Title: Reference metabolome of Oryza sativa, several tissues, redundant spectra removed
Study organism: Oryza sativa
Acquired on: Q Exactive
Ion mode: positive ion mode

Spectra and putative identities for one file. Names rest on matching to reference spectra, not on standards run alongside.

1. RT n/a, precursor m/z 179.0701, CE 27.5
• 55.0187=31 C3H3O+ (C7H8O2 lost)
• 91.0547=14 C7H7+ benzyl/tropylium
• 95.0495=3 C6H7O+ (C4H4O2 lost)
• 105.0703=15 C8H9+ (C2H2O3 lost)
• 115.0545=3 C9H7+ (CH2O2 + H2O lost)
• 118.0416=2
• 119.0493=41 C8H7O+ (C2H4O2 lost)
• 123.0439=3 C7H7O2+ (*c1ccc(O)c(OC)c1)
• 133.0648=20 C9H9O+ (CH2O2 lost)
• 136.0522=5
• 146.0363=7
• 147.0439=100 C9H7O2+ coumaroyl acylium
• 161.0595=54 C10H9O2+ (H2O lost)
• 164.0466=2
• 179.0701=46 C10H11O3+ (precursor)
Call: [M+H]+ of Coniferyl aldehyde (C10H10O3); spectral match. COc1cc(C=CC=O)ccc1O No standard was run, so an isomer is possible. Compound class: Phenols.

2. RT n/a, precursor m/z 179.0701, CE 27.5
• 137.0596=100 C8H9O2+ (C2H2O lost)
• 147.0439=6 C9H7O2+ (CH4O lost)
Call: Composition C10H11O3+; not identified further. (p = 1.00).
Ranked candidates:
  4Hydroxy3MEthoxyPhenylPropionic acid, COc1cc(CCC(=O)O)ccc1O as [M+H-H2O]+ 0.30
  4-Acetylphenyl acetate, CC(=O)Oc1ccc(C(C)=O)cc1 as [M+H]+ 0.04
  other 0.66

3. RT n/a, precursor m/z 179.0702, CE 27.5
• 55.0188=5 C3H3O+ (C7H8O2 lost)
• 58.0659=2
• 91.0548=7 C7H7+ benzyl/tropylium
• 105.0704=2 C8H9+ (C2H2O3 lost)
• 119.0494=26 C8H7O+ (C2H4O2 lost)
• 120.0527=4
• 133.0647=3 C9H9O+ (CH2O2 lost)
• 137.0599=3
• 147.0440=100 C9H7O2+ coumaroyl acylium
• 161.0599=6 C10H9O2+ (H2O lost)
• 179.0714=10 C10H11O3+ (precursor)
Call: [M+H]+ of Coniferyl aldehyde (C10H10O3); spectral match. c1cc(C=CC=O)cc(OC)c1O Regioisomers cannot be ruled out by MS2. Belongs to Benzenoids / Phenols.

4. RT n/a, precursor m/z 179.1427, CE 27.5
• 79.0548=5 C6H7+ (C6H12O lost)
• 81.0703=5 C6H9+ (C6H10O lost)
• 91.0546=5 C7H7+ (C5H12O lost)
• 95.0856=8 C7H11+ (C5H8O lost)
• 105.0700=11 C8H9+ (C4H10O lost)
• 107.0857=100 C8H11+ (C4H8O lost)
• 119.0494=7
• 119.0854=20 C9H11+ (C3H8O lost)
• 120.0524=8
• 121.1009=11 C9H13+ (C3H6O lost)
• 123.0803=27 C8H11O+ (C4H8 lost)
• 133.1012=6 C10H13+ (C2H6O lost)
• 135.1169=4 C10H15+ (C2H4O lost)
• 137.0821=7
• 147.0437=9
• 161.0593=4
• 161.1321=66 C12H17+ (H2O lost)
• 179.1427=52 C12H19O+ (precursor)
Call: Composition C12H19O+; not identified further. (p = 1.00)

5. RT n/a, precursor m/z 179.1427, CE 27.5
• 55.0550=22 C4H7+ (C8H12O lost)
• 67.0550=69 C5H7+ (C7H12O lost)
• 69.0705=16 C5H9+ (C7H10O lost)
• 79.0549=49 C6H7+ (C6H12O lost)
• 81.0704=87 C6H9+ (C6H10O lost)
• 83.0497=26 C5H7O+ (C7H12 lost)
• 83.0860=16 C6H11+ (C6H8O lost)
• 91.0546=37 C7H7+ (C5H12O lost)
• 93.0703=29 C7H9+ (C5H10O lost)
• 95.0859=73 C7H11+ (C5H8O lost)
• 97.0652=34 C6H9O+ (C6H10 lost)
• 105.0702=25 C8H9+ (C4H10O lost)
• 119.0855=36 C9H11+ (C3H8O lost)
• 120.0530=15
• 133.1012=26 C10H13+ (C2H6O lost)
• 137.0818=24
• 161.1322=29 C12H17+ (H2O lost)
• 179.1429=100 C12H19O+ (precursor)
Call: Composition C12H19O+; not identified further. (p = 1.00)

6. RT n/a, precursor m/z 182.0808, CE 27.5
• 67.0547=12 C5H7+ (C4H5NO3 lost)
• 79.0548=11 C6H7+ (C3H5NO3 lost)
• 81.0704=22 C6H9+ (C3H3NO3 lost)
• 91.0543=4 C7H7+ (C2H5NO3 lost)
• 97.0650=5 C6H9O+ (C3H3NO2 lost)
• 98.9758=4
• 108.0810=43 C7H10N+ (C2H2O3 lost)
• 116.9857=6
• 123.0437=4
• 125.0594=31 C7H9O2+ (C2H3NO lost)
• 126.0547=28 C6H8NO2+ (C3H4O lost)
• 126.0911=21 C7H12NO+ (C2O2 lost)
• 136.0754=97 C8H10NO+ (CH2O2 lost)
• 154.0859=26 C8H12NO2+ (CO lost)
• 154.0967=4
• 158.9763=16
• 164.0700=81 C9H10NO2+ (H2O lost)
• 182.0806=100 C9H12NO3+ (precursor)
Call: Ion C9H12NO3+, likely [M+H]+ of C9H11NO3; structure open. (p = 0.86)

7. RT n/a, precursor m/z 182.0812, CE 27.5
• 91.0547=11 C7H7+ (C2H5NO3 lost)
• 95.0496=5 C6H7O+ (C3H5NO2 lost)
• 119.0493=26 C8H7O+ (CH5NO2 lost)
• 119.9788=3
• 121.0648=3
• 123.0442=75 C7H7O2+ (C2H5NO lost)
• 136.0757=100 C8H10NO+ (CH2O2 lost)
• 147.0441=17 C9H7O2+ (H2O + NH3 lost)
• 165.0546=41 C9H9O3+ (NH3 lost)
• 182.0808=5 C9H12NO3+ (precursor)
Call: Composition C9H12NO3+; not identified further. Class: Carboxylic acids and derivatives. (p = 1.00)

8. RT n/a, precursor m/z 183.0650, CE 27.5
• 81.0704=5 C6H9+ (C3H2O4 lost)
• 95.0495=32 C6H7O+ (C3H4O3 lost)
• 95.0860=7 C7H11+ (C2O4 lost)
• 99.0443=11 C5H7O2+ (C4H4O2 lost)
• 109.0650=7 C7H9O+ (C2H2O3 lost)
• 118.9675=7
• 119.0856=7
• 123.0441=35 C7H7O2+ (C2H4O2 lost)
• 123.0805=9
• 125.0596=6 C7H9O2+ (C2H2O2 lost)
• 137.0596=31 C8H9O2+ (CH2O2 lost)
• 137.0958=7
• 140.0467=7
• 141.0544=51 C7H9O3+ (C2H2O lost)
• 155.0700=10 C8H11O3+ (CO lost)
• 165.0543=82 C9H9O3+ (H2O lost)
• 165.0908=6
• 183.0649=100 C9H11O4+ (precursor)
Call: Composition C9H11O4+; not identified further. (p = 0.99)

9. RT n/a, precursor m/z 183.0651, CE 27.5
• 53.0395=4 C4H5+ (C5H6O4 lost)
• 67.0549=2 C5H7+ (C4H4O4 lost)
• 95.0496=86 C6H7O+ (C3H4O3 lost)
• 105.0450=5
• 123.0441=100 C7H7O2+ (C2H4O2 lost)
• 140.0467=27 C7H8O3+•
• 155.0701=28 C8H11O3+ (CO lost)
• 183.0653=10 C9H11O4+ (precursor)
Call: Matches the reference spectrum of Syringaldehyde. Formula C9H10O4, ion [M+H]+, structure COc1cc(C=O)cc(OC)c1O. Regioisomers cannot be ruled out by MS2. (Benzenoids > Phenols)

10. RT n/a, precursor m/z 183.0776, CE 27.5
• 98.9844=100 H4O4P+ (C6H12 lost)
• 127.0153=29 C2H8O4P+ (C4H8 lost)
• 155.0464=9 C4H12O4P+ (C2H4 lost)
Call: [M+H]+ of C6H15O4P: Triethyl phosphate, CCOP(=O)(OCC)OCC. Class: Organic phosphoric acids and derivatives. (p = 0.98).
Ranked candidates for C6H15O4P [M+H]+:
  Triethyl phosphate, CCOP(=O)(OCC)OCC 0.98
  other 0.02

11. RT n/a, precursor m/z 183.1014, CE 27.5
• 71.0499=21 C4H7O+ (C6H8O2 lost)
• 81.0705=19 C6H9+ (C4H6O3 lost)
• 93.0703=37 C7H9+ (C3H6O3 lost)
• 95.0495=19 C6H7O+ (C4H8O2 lost)
• 95.0859=38 C7H11+ (C3H4O3 lost)
• 97.0652=58 C6H9O+ (C4H6O2 lost)
• 99.0444=83 C5H7O2+ (C5H8O lost)
• 119.0856=19 C9H11+ (CH2O2 + H2O lost)
• 123.0442=15 C7H7O2+ (C3H8O lost)
• 123.0805=56 C8H11O+ (C2H4O2 lost)
• 123.9643=44
• 125.0597=100 C7H9O2+ (C3H6O lost)
• 127.0753=17 C7H11O2+ (C3H4O lost)
• 137.0960=55 C9H13O+ (CH2O2 lost)
• 147.0802=21 C10H11O+ (2 H2O lost)
• 155.1065=22 C9H15O2+ (CO lost)
• 165.0908=63 C10H13O2+ (H2O lost)
• 183.1014=43 C10H15O3+ (precursor)
Call: Composition C10H15O3+; not identified further. (p = 1.00)

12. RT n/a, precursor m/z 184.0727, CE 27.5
• 55.0548=4 C4H7+ (CH8NO4P lost)
• 56.0500=3 C3H6N+ (C2H9O4P lost)
• 59.0612=13
• 60.0815=7 C3H10N+ (C2H5O4P lost)
• 69.0342=3
• 83.0610=6
• 86.0968=72 C5H12N+ (H3PO4 lost)
• 98.0714=7
• 102.0915=6 C5H12NO+ (H3O3P lost)
• 124.0866=14
• 124.9997=47 C2H6O4P+ (C3H9N lost)
• 125.0709=5
• 143.0337=16
• 143.0447=5
• 180.9267=4
• 184.0734=100 C5H15NO4P+ (precursor)
Call: Composition C5H15NO4P+; not identified further. Class: Organic phosphoric acids and derivatives. (p = 0.92)

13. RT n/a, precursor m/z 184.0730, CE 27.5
• 60.0815=11 C3H10N+ (C2H5O4P lost)
• 60.9585=39
• 86.0969=62 C5H12N+ (H3PO4 lost)
• 98.9843=3 H4O4P+ (C5H11N lost)
• 101.9501=9
• 101.9720=3
• 101.9845=9
• 102.0915=2 C5H12NO+ (H3O3P lost)
• 104.1070=2 C5H14NO+ (HPO3 lost)
• 119.0200=2
• 119.0295=2
• 119.9816=3
• 124.9998=49 C2H6O4P+ (C3H9N lost)
• 143.0348=8
• 161.0406=2
• 161.0482=3
• 180.1483=2
• 184.0732=100 C5H15NO4P+ (precursor)
Call: Composition C5H15NO4P+; not identified further. Class: Organonitrogen compounds. (p = 1.00)

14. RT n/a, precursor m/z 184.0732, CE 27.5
• 60.0816=12 C3H10N+ protonated trimethylamine
• 71.0737=2
• 86.0970=64 C5H12N+ (H3PO4 lost)
• 98.9842=2 H4O4P+ (C5H11N lost)
• 124.9999=46 C2H6O4P+ (C3H9N lost)
• 128.1433=4
• 142.1582=1
• 184.0732=100 C5H15NO4P+ (precursor)
Call: [M]+, C5H15NO4P, C[N+](C)(C)CCOP(=O)(O)O, Phosphocholine [level 2]. Class: Organic nitrogen compounds > Organonitrogen compounds.

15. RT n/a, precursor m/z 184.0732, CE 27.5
• 60.0816=12 C3H10N+ protonated trimethylamine
• 86.0970=67 C5H12N+ (H3PO4 lost)
• 104.1072=2 C5H14NO+ choline
• 124.9999=49 C2H6O4P+ (C3H9N lost)
• 128.1432=2
• 184.0732=100 C5H15NO4P+ (precursor)
Call: [M]+, C5H15NO4P, C[N+](C)(C)CCOP(=O)(O)O, Phosphocholine [level 2]. (Organic nitrogen compounds / Organonitrogen compounds)

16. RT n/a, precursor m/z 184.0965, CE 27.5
• 67.0549=4 C5H7+ (C4H7NO3 lost)
• 69.0707=4 C5H9+ (C4H5NO3 lost)
• 86.0968=13 C5H12N+ (C4H2O3 lost)
• 95.0494=22 C6H7O+ (C3H7NO2 lost)
• 104.1069=14
• 113.0598=7 C6H9O2+ (C3H5NO lost)
• 119.0189=16
• 120.0807=17 C8H10N+ (CH2O2 + H2O lost)
• 121.9754=8
• 124.0396=3
• 124.0757=99 C7H10NO+ (C2H4O2 lost)
• 124.9994=4
• 138.0914=4 C8H12NO+ (CH2O2 lost)
• 142.0866=13 C7H12NO2+ (C2H2O lost)
• 143.0344=11
• 166.0498=8
• 166.0860=22 C9H12NO2+ (H2O lost)
• 184.0971=100 C9H14NO3+ (precursor)
Call: Composition C9H14NO3+; not identified further. (p = 1.00)

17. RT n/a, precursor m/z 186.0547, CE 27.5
• 60.0451=2
• 81.0707=4
• 84.0448=9
• 85.0287=9
• 89.0390=3
• 98.0606=2
• 99.0441=2
• 114.0551=7
• 117.0335=34 C8H5O+ (C3H3NO lost)
• 126.0549=19
• 127.0388=3
• 144.0765=2
• 145.0281=100 C9H5O2+ (C2H3N lost)
• 158.0596=21 C10H8NO+ (CO lost)
• 163.0178=15
• 181.0286=23
• 186.0548=26 C11H8NO2+ (precursor)
Call: Composition C11H8NO2+; not identified further. (p = 0.97)

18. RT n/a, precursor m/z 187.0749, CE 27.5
• 81.0704=16
• 83.0858=4
• 88.0218=8
• 91.0544=3 C7H7+ (C5H4O2 lost)
• 95.0857=7
• 123.0801=14
• 129.0690=4
• 131.0853=12 C10H11+ (C2O2 lost)
• 144.0568=4
• 145.1004=4
• 146.0598=3
• 156.0571=7 C11H8O+•
• 159.0801=57 C11H11O+ (CO lost)
• 163.9766=3
• 172.0509=3
• 181.0276=4
• 182.0316=4
• 187.0747=100 C12H11O2+ (precursor)
Call: Composition C12H11O2+; not identified further. (p = 0.94)

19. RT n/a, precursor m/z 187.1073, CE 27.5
• 55.0549=4
• 70.0657=16 C4H8N+ (C4H7NO3 lost)
• 74.0242=18
• 82.0656=89 C5H8N+ (C3H7NO3 lost)
• 99.0919=10
• 100.0757=5 C5H10NO+ (C3H5NO2 lost)
• 116.0706=43 C5H10NO2+ (C3H5NO lost)
• 123.0913=16
• 124.0757=18 C7H10NO+ (CH5NO2 lost)
• 128.0704=44 C6H10NO2+ (C2H5NO lost)
• 141.1019=100 C7H13N2O+ (CH2O2 lost)
• 142.0859=10 C7H12NO2+ (CH3NO lost)
• 145.0966=6
• 170.0807=29 C8H12NO3+ (NH3 lost)
• 187.1071=68 C8H15N2O3+ (precursor)
Call: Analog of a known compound (CC(C)C(NC(CC(N)=O)C(=O)O)C(=O)O); mass difference -46.0055, -CH2O2. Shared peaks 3, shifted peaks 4. So [M+H]+ of C8H14N2O3. Treat the relationship as a lead only.

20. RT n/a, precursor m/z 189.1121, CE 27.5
• 55.0551=38 C4H7+ (C5H10O4 lost)
• 67.0551=10 C5H7+ (C4H10O4 lost)
• 69.0342=7 C4H5O+ (C5H12O3 lost)
• 69.0706=8 C5H9+ (C4H8O4 lost)
• 79.0551=9 C6H7+ (C3H10O4 lost)
• 81.0705=11 C6H9+ (C3H8O4 lost)
• 83.0496=2 C5H7O+ (C4H10O3 lost)
• 83.0862=42 C6H11+ (C3H6O4 lost)
• 93.0703=6 C7H9+ (C2H8O4 lost)
• 95.0863=2
• 97.1017=100 C7H13+ (C2H4O4 lost)
• 106.9049=6
• 107.0859=24 C8H11+ (CH6O4 lost)
• 125.0962=84 C8H13O+ (CH2O2 + H2O lost)
• 133.1014=2
• 135.0808=4 C9H11O+ (3 H2O lost)
• 171.1015=6 C9H15O3+ (H2O lost)
• 189.1123=34 C9H17O4+ (precursor)
Call: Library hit: Azelaic acid; C9H16O4; [M+H]+; OC(=O)CCCCCCCC(=O)O. Lipid shorthand: FA 9:1;O2. Stereochemistry is not determined. (Lipids and lipid-like molecules / Fatty Acyls)

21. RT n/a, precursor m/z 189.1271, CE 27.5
• 56.9654=5
• 69.0340=4 C4H5O+ (C9H12 lost)
• 91.0544=4 C7H7+ (C6H10O lost)
• 105.0702=8 C8H9+ (C5H8O lost)
• 106.9652=5
• 119.0857=11 C9H11+ (C4H6O lost)
• 124.9759=7
• 133.0646=4 C9H9O+ (C4H8 lost)
• 142.9860=5
• 143.0852=6 C11H11+ (C2H6O lost)
• 145.1011=23 C11H13+ (C2H4O lost)
• 147.0802=5 C10H11O+ (C3H6 lost)
• 147.1166=16 C11H15+ (C2H2O lost)
• 156.0931=37 C12H12+•
• 159.1165=16 C12H15+ (CH2O lost)
• 171.1165=66 C13H15+ (H2O lost)
• 174.1034=6
• 189.1270=100 C13H17O+ (precursor)
Call: Composition C13H17O+; not identified further. (p = 1.00)

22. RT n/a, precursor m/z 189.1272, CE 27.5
• 81.0703=3
• 91.0544=3
• 95.0857=2
• 97.0650=2
• 105.0699=8 C8H9+ (C5H8O lost)
• 106.9046=6
• 119.0856=100 C9H11+ (C4H6O lost)
• 133.1008=4
• 143.0853=10 C11H11+ (C2H6O lost)
• 145.1011=8 C11H13+ (C2H4O lost)
• 147.0803=17 C10H11O+ (C3H6 lost)
• 147.1170=10 C11H15+ (C2H2O lost)
• 147.9301=2
• 156.0930=25 C12H12+•
• 161.0956=3
• 161.1322=4
• 171.1164=40 C13H15+ (H2O lost)
• 189.1271=92 C13H17O+ (precursor)
Call: Composition C13H17O+; not identified further. (p = 1.00)

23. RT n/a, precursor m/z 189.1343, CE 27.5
• 57.0456=6 C2H5N2+ (C5H12N2O2 lost)
• 60.0816=39 C3H10N+ (C4H7N3O2 lost)
• 70.0658=77 C4H8N+ (C3H9N3O2 lost)
• 72.0814=40 C4H10N+ (C3H7N3O2 lost)
• 74.0719=45
• 84.0813=100 C5H10N+ (C2H7N3O2 lost)
• 85.0288=7 C4H5O2+ (C3H12N4 lost)
• 112.0757=8 C6H10NO+ (CH7N3O lost)
• 115.0866=8 C5H11N2O+ (C2H6N2O lost)
• 116.0707=56 C5H10NO2+ (C2H7N3 lost)
• 126.0915=19
• 129.1023=4 C6H13N2O+ (CH4N2O lost)
• 130.0497=15
• 130.0862=60 C6H12NO2+ (CH5N3 lost)
• 144.1130=23 C6H14N3O+ (CH3NO lost)
• 158.0924=6 C6H12N3O2+ (CH5N lost)
• 172.1084=10 C7H14N3O2+ (NH3 lost)
• 189.1345=59 C7H17N4O2+ (precursor)
Call: Composition C7H17N4O2+; not identified further. Class: Carboxylic acids and derivatives. (p = 1.00)

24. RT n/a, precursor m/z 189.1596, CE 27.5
• 60.0816=35 C3H10N+ (C6H11NO2 lost)
• 70.0658=3
• 74.0719=2
• 84.0813=100 C5H10N+ (C4H11NO2 lost)
• 116.0707=3
• 130.0862=74 C6H12NO2+ (C3H9N lost)
• 144.1381=4 C8H18NO+ (CH3NO lost)
• 189.1595=40 C9H21N2O2+ (precursor)
Call: Composition C9H21N2O2+; not identified further. Class: Carboxylic acids and derivatives. (p = 1.00)

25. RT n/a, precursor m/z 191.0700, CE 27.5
• 79.0544=4 C6H7+ (C5H4O3 lost)
• 102.0466=4
• 103.0546=55 C8H7+ (C3H4O3 lost)
• 105.0700=9 C8H9+ (C3H2O3 lost)
• 117.0697=7 C9H9+ (C2H2O3 lost)
• 118.0414=55 C8H6O+•
• 130.0414=24 C9H6O+•
• 131.0490=69 C9H7O+ (C2H4O2 lost)
• 131.0851=4
• 135.0806=3 C9H11O+ (C2O2 lost)
• 146.0359=7
• 147.0436=6 C9H7O2+ (C2H4O lost)
• 148.0515=25 C9H8O2+•
• 163.0754=16 C10H11O2+ (CO lost)
• 173.0594=10 C11H9O2+ (H2O lost)
• 173.1322=3
• 176.0466=66 C10H8O3+•
• 191.0699=100 C11H11O3+ (precursor)
Call: Composition C11H11O3+; not identified further. (p = 1.00)

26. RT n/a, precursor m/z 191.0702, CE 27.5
• 102.0467=5
• 103.0547=62 C8H7+ (C3H4O3 lost)
• 105.0702=11 C8H9+ (C3H2O3 lost)
• 107.0858=5 C8H11+ (C3O3 lost)
• 117.0701=7 C9H9+ (C2H2O3 lost)
• 118.0416=54 C8H6O+•
• 130.0414=27 C9H6O+•
• 131.0493=69 C9H7O+ (C2H4O2 lost)
• 131.0856=5
• 135.0802=5 C9H11O+ (C2O2 lost)
• 145.0647=5 C10H9O+ (CH2O2 lost)
• 146.0356=10 C9H6O2+•
• 147.0441=7 C9H7O2+ (C2H4O lost)
• 148.0517=24 C9H8O2+•
• 163.0750=20 C10H11O2+ (CO lost)
• 173.0596=15 C11H9O2+ (H2O lost)
• 176.0467=75 C10H8O3+•
• 191.0702=100 C11H11O3+ (precursor)
Call: Composition C11H11O3+; not identified further. (p = 1.00)

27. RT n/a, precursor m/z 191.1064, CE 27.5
• 69.0341=5 C4H5O+ (C8H10O lost)
• 79.0549=3
• 91.0540=3
• 93.0705=10 C7H9+ (C5H6O2 lost)
• 105.0701=8 C8H9+ (C4H6O2 lost)
• 107.0856=13 C8H11+ (C4H4O2 lost)
• 121.0644=5 C8H9O+ (C4H6O lost)
• 121.1013=18 C9H13+ (C3H2O2 lost)
• 131.0853=11 C10H11+ (C2H4O2 lost)
• 133.1011=5 C10H13+ (C2H2O2 lost)
• 135.0800=6 C9H11O+ (C3H4O lost)
• 135.1167=8 C10H15+ (C2O2 lost)
• 145.1012=28 C11H13+ (CH2O2 lost)
• 148.0883=5
• 149.0961=100 C10H13O+ (C2H2O lost)
• 163.1116=72 C11H15O+ (CO lost)
• 173.0961=18 C12H13O+ (H2O lost)
• 191.1065=92 C12H15O2+ (precursor)
Call: Composition C12H15O2+; not identified further. (p = 1.00)

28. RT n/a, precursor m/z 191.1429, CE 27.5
• 71.0498=17 C4H7O+ (C9H12 lost)
• 93.0704=9 C7H9+ (C6H10O lost)
• 103.0546=9 C8H7+ (C5H12O lost)
• 105.0703=19 C8H9+ (C5H10O lost)
• 107.0859=36 C8H11+ (C5H8O lost)
• 109.0649=22 C7H9O+ (C6H10 lost)
• 109.1013=31 C8H13+ (C5H6O lost)
• 121.1012=28 C9H13+ (C4H6O lost)
• 123.0805=12 C8H11O+ (C5H8 lost)
• 131.0854=23 C10H11+ (C3H8O lost)
• 133.1012=100 C10H13+ (C3H6O lost)
• 135.0802=28 C9H11O+ (C4H8 lost)
• 137.0958=12 C9H13O+ (C4H6 lost)
• 145.1014=13 C11H13+ (C2H6O lost)
• 149.1327=12 C11H17+ (C2H2O lost)
• 163.0751=11
• 173.1323=35 C13H17+ (H2O lost)
• 191.1426=60 C13H19O+ (precursor)
Call: Composition C13H19O+; not identified further. (p = 1.00)

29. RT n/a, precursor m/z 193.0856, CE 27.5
• 57.0344=9 C3H5O+ (C8H8O2 lost)
• 91.0547=100 C7H7+ (C4H6O3 lost)
• 93.0702=5 C7H9+ (C4H4O3 lost)
• 103.0545=5 C8H7+ (C3H6O3 lost)
• 105.0702=68 C8H9+ (C3H4O3 lost)
• 115.0544=10 C9H7+ (C2H6O3 lost)
• 133.0647=82 C9H9O+ (C2H4O2 lost)
• 133.1012=9
• 143.0604=7
• 146.0597=5
• 146.9742=6
• 147.0633=36
• 151.0388=3
• 161.0595=98 C10H9O2+ (CH4O lost)
• 165.0547=3
• 169.9900=3
• 178.0256=12
• 193.0856=27 C11H13O3+ (precursor)
Call: Composition C11H13O3+; not identified further. (p = 1.00)
